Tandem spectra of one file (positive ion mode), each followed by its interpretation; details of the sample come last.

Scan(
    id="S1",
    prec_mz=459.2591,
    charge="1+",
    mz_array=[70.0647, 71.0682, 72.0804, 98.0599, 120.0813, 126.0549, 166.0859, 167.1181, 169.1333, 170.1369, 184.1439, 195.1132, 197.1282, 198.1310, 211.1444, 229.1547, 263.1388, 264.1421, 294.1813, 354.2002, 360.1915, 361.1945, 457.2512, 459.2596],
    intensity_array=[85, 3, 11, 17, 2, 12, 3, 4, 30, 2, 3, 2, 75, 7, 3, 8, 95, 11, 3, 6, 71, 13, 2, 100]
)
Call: C24H35N4O5+; most likely C24H34N4O5 as [M+H]+. No structure assigned. Likely class: Polypeptides. Retention time: 194 s.
Fragment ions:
- m/z 70.0647 C4H8N+
- m/z 72.0804 C4H10N+
- m/z 98.0599 C5H8NO+
- m/z 126.0549 C6H8NO2+
- m/z 169.1333 C9H17N2O+
- m/z 197.1282 C10H17N2O2+
- m/z 229.1547 C11H21N2O3+
- m/z 263.1388 C14H19N2O3+
- m/z 354.2002 C17H28N3O5+
- m/z 360.1915 C19H26N3O4+
- m/z 459.2596 C24H35N4O5+ precursor
Chance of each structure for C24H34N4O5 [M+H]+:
- CC(C)C(N)C(=O)N1CCCC1C(=O)N1CCCC1C(=O)NC(Cc1ccccc1)C(=O)O (in silico), p=0.22
- not listed, p=0.78

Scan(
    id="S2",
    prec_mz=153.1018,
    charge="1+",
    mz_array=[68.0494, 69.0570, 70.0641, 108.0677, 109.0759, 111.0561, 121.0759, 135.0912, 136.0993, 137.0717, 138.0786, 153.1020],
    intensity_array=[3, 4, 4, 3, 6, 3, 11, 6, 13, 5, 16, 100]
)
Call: C8H13N2O+; most likely C8H12N2O as [M+H]+. No structure assigned. Retention time: 194 s.
Fragment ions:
- m/z 68.0494 C4H6N+
- m/z 70.0641 C4H8N+
- m/z 108.0677 C6H8N2+•
- m/z 109.0759 C6H9N2+
- m/z 111.0561 C5H7N2O+
- m/z 121.0759 C7H9N2+
- m/z 135.0912 C8H11N2+
- m/z 136.0993 C8H12N2+•
- m/z 137.0717 C7H9N2O+
- m/z 138.0786 C7H10N2O+•
- m/z 153.1020 C8H13N2O+ precursor
Chance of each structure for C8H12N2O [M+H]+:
- 2-methyl-1-oxido-5-propan-2-ylpyrazin-1-ium, Cc1cnc(C(C)C)c[n+]1[O-], p=0.06
- 5-methyl-1-oxido-2-propan-2-ylpyrazin-1-ium, Cc1c[n+]([O-])c(C(C)C)cn1, p=0.04
- not listed, p=0.90

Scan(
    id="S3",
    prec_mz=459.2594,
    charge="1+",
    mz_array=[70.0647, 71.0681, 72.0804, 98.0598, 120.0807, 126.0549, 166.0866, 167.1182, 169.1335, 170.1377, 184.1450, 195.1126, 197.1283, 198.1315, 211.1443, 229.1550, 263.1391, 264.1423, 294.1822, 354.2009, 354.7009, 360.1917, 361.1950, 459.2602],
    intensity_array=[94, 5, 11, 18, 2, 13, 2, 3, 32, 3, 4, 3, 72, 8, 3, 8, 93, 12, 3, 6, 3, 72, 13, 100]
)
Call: C24H35N4O5+; most likely C24H34N4O5 as [M+H]+. No structure assigned. Likely class: Polypeptides. Retention time: 195 s.
Fragment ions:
- m/z 70.0647 C4H8N+
- m/z 72.0804 C4H10N+
- m/z 98.0598 C5H8NO+
- m/z 126.0549 C6H8NO2+
- m/z 169.1335 C9H17N2O+
- m/z 197.1283 C10H17N2O2+
- m/z 229.1550 C11H21N2O3+
- m/z 263.1391 C14H19N2O3+
- m/z 354.2009 C17H28N3O5+
- m/z 360.1917 C19H26N3O4+
- m/z 459.2602 C24H35N4O5+ precursor
Chance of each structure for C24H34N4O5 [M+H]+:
- CC(C)C(N)C(=O)N1CCCC1C(=O)N1CCCC1C(=O)NC(Cc1ccccc1)C(=O)O (in silico), p=0.22
- not listed, p=0.78

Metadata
Organism or sample type: Burkholderia
MS platform: impact
Preparation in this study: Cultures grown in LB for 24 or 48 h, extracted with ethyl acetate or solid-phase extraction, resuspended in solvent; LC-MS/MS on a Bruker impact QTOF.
This injection: strain: Burkholderia cenocepacia K56-2; time: 48 h; medium: LB; extract: solid-phase extraction
Title: Burkholderia trimethoprim LB
Accession: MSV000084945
